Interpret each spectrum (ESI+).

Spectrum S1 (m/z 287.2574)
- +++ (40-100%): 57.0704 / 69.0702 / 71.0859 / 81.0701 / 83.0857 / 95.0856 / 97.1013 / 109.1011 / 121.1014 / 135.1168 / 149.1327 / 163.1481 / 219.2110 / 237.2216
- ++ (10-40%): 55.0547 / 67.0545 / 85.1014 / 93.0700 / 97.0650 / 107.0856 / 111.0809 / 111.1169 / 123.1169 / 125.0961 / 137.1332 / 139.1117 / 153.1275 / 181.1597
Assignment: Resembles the [M+H]+ spectrum of Methyl 12-hydroxyoctadecanoate (CCCCCCC(O)CCCCCCCCCCC(=O)OC, m/z 315.2894); the precursor differs by -C2H4. So [M+H]+ of C17H34O3. Likely change: C2H4 fewer (chain two carbons shorter). Elutes at 298 s.

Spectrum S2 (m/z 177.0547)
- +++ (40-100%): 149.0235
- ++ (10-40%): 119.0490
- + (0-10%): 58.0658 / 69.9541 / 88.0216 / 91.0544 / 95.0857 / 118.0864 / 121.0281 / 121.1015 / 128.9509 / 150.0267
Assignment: Ion formula C10H9O3+; adduct and structure open. Possibly formed in the source. (p = 0.93). Elutes at 213 s.

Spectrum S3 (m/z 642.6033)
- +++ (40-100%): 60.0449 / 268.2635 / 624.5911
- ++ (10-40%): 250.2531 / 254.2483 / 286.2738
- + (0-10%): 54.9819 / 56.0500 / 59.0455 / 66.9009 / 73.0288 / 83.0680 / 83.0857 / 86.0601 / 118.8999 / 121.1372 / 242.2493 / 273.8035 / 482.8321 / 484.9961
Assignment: Lipid Cer 39:0;O4 (C39H79NO5, [M+H]+); chains and positions are not fixed. (p = 1.00). Elutes at 375 s.

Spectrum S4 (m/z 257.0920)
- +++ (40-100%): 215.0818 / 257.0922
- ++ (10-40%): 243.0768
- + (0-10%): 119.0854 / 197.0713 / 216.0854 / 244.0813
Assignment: Ion C14H13N2O3+, likely [M+H]+ of C14H12N2O3; structure open. (p = 0.98). Elutes at 143 s.
Ranked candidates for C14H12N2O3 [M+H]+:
- Harmic Acid Methyl Ester, COC(=O)c1nccc2c1[nH]c1cc(OC)ccc12 (0.09)
- methyl 9-methyl-4-oxo-1H-pyrido[2,3-b]indole-2-carboxylate, COC(=O)c1cc(=O)c2c3ccccc3n(C)c2[nH]1 (0.06)
- COC(=O)c1cc2c([nH]c3ccc(O)cc32)c(C)n1 (in silico) (0.04)
- methyl 6-methoxy-9H-pyrido[3,4-b]indole-1-carboxylate, COC(=O)c1nccc2c1[nH]c1ccc(OC)cc12 (0.04)
- COC(=O)c1ncc(OC)c2c1[nH]c1ccccc12 (0.03)
- other (0.74)

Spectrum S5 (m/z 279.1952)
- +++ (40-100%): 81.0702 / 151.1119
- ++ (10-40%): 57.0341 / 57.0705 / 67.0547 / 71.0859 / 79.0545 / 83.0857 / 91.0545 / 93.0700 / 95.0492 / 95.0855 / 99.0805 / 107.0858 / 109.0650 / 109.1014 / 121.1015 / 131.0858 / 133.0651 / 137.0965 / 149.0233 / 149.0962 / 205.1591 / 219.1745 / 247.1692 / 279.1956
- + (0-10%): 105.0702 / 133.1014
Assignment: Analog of FA 18:3;O; mass difference -16.0313, -CH4. Ion C17H27O3+, neutral C17H26O3. The scaffold is a hypothesis. Elutes at 265 s.

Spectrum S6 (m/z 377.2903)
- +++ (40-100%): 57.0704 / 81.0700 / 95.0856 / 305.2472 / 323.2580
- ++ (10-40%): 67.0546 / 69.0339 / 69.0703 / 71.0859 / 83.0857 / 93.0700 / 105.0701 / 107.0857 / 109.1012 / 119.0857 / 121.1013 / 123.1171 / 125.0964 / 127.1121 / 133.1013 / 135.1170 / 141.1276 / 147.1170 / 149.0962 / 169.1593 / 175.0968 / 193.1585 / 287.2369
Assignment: Ion formula C20H41O6+; adduct and structure open. Likely class: Fatty Acyls. (p = 1.00). Elutes at 188 s.

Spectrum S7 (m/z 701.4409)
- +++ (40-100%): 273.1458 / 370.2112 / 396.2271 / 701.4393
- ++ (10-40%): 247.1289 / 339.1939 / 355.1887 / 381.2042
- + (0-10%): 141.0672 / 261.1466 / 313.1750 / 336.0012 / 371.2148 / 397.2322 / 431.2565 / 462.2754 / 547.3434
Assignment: Unassigned. Elutes at 259 s.

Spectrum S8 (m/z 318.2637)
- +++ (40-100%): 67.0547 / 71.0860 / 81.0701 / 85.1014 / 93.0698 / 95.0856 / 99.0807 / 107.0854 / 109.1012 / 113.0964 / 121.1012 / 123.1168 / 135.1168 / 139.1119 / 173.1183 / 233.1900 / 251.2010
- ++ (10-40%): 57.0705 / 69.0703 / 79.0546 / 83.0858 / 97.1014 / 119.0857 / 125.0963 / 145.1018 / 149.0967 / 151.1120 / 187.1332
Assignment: Ion C17H36NO4+, likely [M+NH4]+ of C17H32O4; structure open. (p = 0.98). Elutes at 255 s.

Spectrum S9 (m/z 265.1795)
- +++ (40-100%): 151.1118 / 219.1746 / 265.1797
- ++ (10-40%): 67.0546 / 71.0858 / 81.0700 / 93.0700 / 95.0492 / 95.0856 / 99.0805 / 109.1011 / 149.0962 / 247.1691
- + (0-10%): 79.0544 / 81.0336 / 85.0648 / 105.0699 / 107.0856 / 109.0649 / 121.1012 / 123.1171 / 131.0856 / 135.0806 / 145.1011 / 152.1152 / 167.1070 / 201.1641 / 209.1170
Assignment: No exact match. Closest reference: FA 18:3;O ([M+H]+ 295.2268), shifted by -30.0470 (-C2H6). Ion C16H25O3+, neutral C16H24O3. The link is tentative. Elutes at 220 s.

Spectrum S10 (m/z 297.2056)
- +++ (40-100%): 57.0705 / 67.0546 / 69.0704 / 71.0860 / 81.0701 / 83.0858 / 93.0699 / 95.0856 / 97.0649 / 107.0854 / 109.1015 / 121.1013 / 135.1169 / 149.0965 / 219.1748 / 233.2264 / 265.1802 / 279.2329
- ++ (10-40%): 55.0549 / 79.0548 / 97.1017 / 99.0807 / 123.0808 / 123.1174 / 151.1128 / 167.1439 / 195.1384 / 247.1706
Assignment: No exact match. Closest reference: FA 18:3;O ([M+H]+ 295.2268), shifted by +1.9793 (+O -CH2). Likely C17H28O4, observed as [M+H]+. Treat the relationship as a lead only. Elutes at 266 s.

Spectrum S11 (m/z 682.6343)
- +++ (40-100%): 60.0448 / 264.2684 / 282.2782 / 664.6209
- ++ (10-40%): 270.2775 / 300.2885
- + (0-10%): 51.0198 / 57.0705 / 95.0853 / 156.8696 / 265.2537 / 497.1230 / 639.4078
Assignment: Ion C42H84NO5+, likely [M+H]+ of C42H83NO5; structure open. Likely class: Sphingolipids. (p = 0.94). Elutes at 412 s.

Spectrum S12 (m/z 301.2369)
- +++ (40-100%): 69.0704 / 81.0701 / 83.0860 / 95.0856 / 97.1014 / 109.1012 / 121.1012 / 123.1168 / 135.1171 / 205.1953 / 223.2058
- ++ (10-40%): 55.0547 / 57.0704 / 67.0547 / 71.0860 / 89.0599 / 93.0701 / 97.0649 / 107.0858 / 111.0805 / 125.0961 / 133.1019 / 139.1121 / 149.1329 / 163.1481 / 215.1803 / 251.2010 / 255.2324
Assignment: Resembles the [M+H]+ spectrum of MG 16:1 (m/z 329.2686); the precursor differs by -C2H4. Likely C17H32O4, observed as [M+H]+. Treat the relationship as a lead only. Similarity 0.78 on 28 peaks. Elutes at 286 s.

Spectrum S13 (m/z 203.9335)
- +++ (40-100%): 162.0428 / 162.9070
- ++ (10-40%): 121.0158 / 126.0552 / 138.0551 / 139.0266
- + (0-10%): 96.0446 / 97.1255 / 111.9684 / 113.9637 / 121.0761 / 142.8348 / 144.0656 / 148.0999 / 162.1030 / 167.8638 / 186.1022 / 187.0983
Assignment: Not annotated. Elutes at 345 s.

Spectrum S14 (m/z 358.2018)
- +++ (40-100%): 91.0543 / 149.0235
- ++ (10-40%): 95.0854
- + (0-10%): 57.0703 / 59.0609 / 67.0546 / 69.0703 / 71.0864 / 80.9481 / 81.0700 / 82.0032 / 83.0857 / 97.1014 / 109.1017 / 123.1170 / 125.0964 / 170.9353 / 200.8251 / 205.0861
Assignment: Ion C21H28NO4+, likely [M+NH4]+ of C21H24O4; structure open. Likely class: Benzene and substituted derivatives. (p = 0.95). Elutes at 277 s.
Ranked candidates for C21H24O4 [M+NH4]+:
- 1-O-butyl 2-O-(1-phenylpropyl) benzene-1,2-dicarboxylate, CCCCOC(=O)c1ccccc1C(=O)OC(CC)c1ccccc1 (0.11)
- 1-O-butyl 2-O-(3-phenylpropyl) benzene-1,2-dicarboxylate, CCCCOC(=O)c1ccccc1C(=O)OCCCc1ccccc1 (0.06)
- 1-O-butyl 3-O-(3-phenylpropyl) benzene-1,3-dicarboxylate, CCCCOC(=O)c1cccc(C(=O)OCCCc2ccccc2)c1 (0.03)
- other (0.80)

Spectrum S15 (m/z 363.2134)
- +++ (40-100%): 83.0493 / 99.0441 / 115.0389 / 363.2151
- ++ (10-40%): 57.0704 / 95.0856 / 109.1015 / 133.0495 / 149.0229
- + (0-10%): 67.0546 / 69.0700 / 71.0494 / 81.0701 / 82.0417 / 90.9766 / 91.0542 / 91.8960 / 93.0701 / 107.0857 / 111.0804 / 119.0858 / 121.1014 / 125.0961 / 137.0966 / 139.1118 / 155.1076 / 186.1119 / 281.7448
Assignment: Ion formula C19H32NaO5+; adduct and structure open. Another ion of the same compound would help confirm this. (p = 0.93). Elutes at 210 s.

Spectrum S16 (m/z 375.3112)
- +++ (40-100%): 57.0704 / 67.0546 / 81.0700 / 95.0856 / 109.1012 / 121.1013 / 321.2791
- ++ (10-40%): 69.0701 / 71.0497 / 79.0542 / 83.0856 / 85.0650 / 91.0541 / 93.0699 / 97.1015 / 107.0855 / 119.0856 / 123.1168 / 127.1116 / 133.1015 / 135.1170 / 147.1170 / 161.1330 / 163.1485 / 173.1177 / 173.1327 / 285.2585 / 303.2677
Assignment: Ion C21H43O5+, likely [M+H]+ of C21H42O5; structure open. (p = 0.95). Elutes at 209 s.

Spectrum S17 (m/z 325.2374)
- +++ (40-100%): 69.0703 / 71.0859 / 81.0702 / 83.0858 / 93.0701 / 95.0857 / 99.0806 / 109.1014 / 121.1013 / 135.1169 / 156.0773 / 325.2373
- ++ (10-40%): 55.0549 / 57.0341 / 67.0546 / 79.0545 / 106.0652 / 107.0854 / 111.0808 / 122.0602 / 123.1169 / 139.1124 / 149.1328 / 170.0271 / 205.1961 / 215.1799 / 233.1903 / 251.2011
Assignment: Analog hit: MG 16:1 | [M+H-H2O]+ | delta +13.9793 | +O -H2. That gives C19H33O4+. The link is tentative. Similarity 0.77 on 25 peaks. Elutes at 180 s.

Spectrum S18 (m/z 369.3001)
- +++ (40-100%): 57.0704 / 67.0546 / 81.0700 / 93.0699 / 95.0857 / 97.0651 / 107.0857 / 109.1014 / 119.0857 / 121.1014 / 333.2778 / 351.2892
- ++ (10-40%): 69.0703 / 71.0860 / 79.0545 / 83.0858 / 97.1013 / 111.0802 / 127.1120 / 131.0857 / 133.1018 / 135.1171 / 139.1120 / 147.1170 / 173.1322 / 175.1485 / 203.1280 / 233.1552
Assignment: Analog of FA 18:1;O2; mass difference +54.0470, +C4H6. Likely C22H40O4, observed as [M+H]+. Treat the relationship as a lead only. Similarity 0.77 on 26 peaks. Elutes at 207 s.

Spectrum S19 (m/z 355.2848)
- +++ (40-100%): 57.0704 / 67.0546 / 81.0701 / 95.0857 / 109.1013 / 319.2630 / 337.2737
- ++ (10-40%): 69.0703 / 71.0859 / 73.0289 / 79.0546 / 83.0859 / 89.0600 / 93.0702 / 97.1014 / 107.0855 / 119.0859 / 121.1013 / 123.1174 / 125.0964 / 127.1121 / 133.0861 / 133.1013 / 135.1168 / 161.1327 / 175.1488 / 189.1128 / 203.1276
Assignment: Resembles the [M+H-H2O]+ spectrum of 8-hydroxy-8-(3-octyloxiran-2-yl)octanoic acid (CCCCCCCCC1OC1C(O)CCCCCCC(=O)O, m/z 297.2424); the precursor differs by +C3H6O. That gives C21H39O4+. Treat the relationship as a lead only. Elutes at 197 s.

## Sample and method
Source given for the study: environmental samples
Instrument: Q Exactive
Preparation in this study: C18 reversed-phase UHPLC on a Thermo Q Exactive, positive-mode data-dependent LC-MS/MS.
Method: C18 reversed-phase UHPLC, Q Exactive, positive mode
Project: EMP 500 Metabolomics
Repository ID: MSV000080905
